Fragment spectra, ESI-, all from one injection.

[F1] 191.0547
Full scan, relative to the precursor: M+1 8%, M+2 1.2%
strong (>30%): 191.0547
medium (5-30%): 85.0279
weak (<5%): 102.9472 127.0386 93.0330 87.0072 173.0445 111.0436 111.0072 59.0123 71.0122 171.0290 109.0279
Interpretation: Neutral formula C7H12O6 ([M-H]-); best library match Quinic acid, SMILES O=C(O)C1(O)CC(O)C(O)C(O)C1. Elutes at 611 s. CE 30.
Peak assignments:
  m/z 59.0123 C2H3O2- acetate or sugar cross-ring ion
  m/z 71.0122 C3H3O2-
  m/z 85.0279 C4H5O2-
  m/z 87.0072 C3H3O3-
  m/z 93.0330 C6H5O-
  m/z 109.0279 C6H5O2-
  m/z 111.0436 C6H7O2-
  m/z 127.0386 C6H7O3-
  m/z 173.0445 C7H9O5-
  m/z 191.0547 C7H11O6- (precursor)

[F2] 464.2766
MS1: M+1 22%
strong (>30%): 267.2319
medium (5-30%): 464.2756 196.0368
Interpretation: [M-H]- of LPE 17:1, C22H44NO7P (rule-based lipid annotation). Double-bond position and branching are not determined. Elutes at 350 s. CE 30.
Peak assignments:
  m/z 267.2319 C17H31O2-
  m/z 464.2756 C22H43NO7P- (precursor)

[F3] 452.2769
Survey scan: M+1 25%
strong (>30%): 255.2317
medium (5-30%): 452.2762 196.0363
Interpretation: Lipid: LPE 16:0 (C21H44NO7P, [M-H]-). Elutes at 351 s. CE 30.
Peak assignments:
  m/z 255.2317 C16H31O2-
  m/z 452.2762 C21H43NO7P- (precursor)

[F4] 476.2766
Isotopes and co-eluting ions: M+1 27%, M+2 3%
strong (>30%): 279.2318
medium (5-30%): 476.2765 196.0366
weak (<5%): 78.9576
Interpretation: LPE 18:2, C23H44NO7P, [M-H]-; lysophosphatidylethanolamine by its class-specific fragments. Elutes at 350 s. CE 30.
Peak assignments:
  m/z 78.9576 O3P-
  m/z 279.2318 C18H31O2-
  m/z 476.2765 C23H43NO7P- (precursor)

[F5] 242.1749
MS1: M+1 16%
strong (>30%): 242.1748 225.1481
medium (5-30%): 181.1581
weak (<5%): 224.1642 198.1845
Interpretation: Likely formula C13H25NO3 ([M-H]-, ion C13H24NO3-). (p = 1.00). Elutes at 84 s. CE 30.
Peak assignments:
  m/z 181.1581 C12H21O-
  m/z 198.1845 C12H24NO-
  m/z 224.1642 C13H22NO2-
  m/z 225.1481 C13H21O3-
  m/z 242.1748 C13H24NO3- (precursor)
Structure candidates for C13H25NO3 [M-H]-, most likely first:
  13-amino-13-oxotridecanoic acid, NC(=O)CCCCCCCCCCCC(=O)O (in silico): 17%
  something else: 83%

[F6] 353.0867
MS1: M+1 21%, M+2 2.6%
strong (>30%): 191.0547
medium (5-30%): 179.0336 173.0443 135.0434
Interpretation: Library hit: Chlorogenic Acid; C16H18O9; [M-H]-; O=C(C=Cc1ccc(O)c(O)c1)OC1CC(O)(C(=O)O)CC(O)C1O. The spectrum does not separate it from 1-Caffeoylquinic acid (O=C(C=Cc1ccc(O)c(O)c1)OC1(C(=O)O)CC(O)C(O)C(O)C1). Elutes at 442 s. CE 30.
Peak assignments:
  m/z 135.0434 C8H7O2-
  m/z 173.0443 C7H9O5-
  m/z 179.0336 C9H7O4-
  m/z 191.0547 C7H11O6-

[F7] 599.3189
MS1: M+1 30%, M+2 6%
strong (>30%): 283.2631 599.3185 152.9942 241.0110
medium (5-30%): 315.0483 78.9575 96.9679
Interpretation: LPI 18:0, C27H53O12P, [M-H]-; lysophosphatidylinositol by its class-specific fragments. Elutes at 399 s. CE 30.
Peak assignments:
  m/z 78.9575 O3P-
  m/z 96.9679 H2O4P-
  m/z 152.9942 C3H6O5P-
  m/z 283.2631 C18H35O2-
  m/z 599.3185 C27H52O12P- (precursor)

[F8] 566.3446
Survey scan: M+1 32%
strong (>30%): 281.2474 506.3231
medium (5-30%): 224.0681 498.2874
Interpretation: LPC 18:1, C26H52NO7P, [M+HCOO]-; lysophosphatidylcholine by its class-specific fragments. Elutes at 332 s. CE 30.
Peak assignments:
  m/z 281.2474 C18H33O2-
  m/z 506.3231 C25H49NO7P-

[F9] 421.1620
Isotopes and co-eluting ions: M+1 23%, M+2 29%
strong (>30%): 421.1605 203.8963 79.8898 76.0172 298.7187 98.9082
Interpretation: No annotation. Elutes at 222 s. CE 30.

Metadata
Organism: Homo sapiens
Mass spectrometer: Thermo Q Exactive Plus Orbitrap
Material: jejunum lumen supernatant
Time: time point 5
Method: HILIC, negative mode
This injection: factor: Time point 5
Title: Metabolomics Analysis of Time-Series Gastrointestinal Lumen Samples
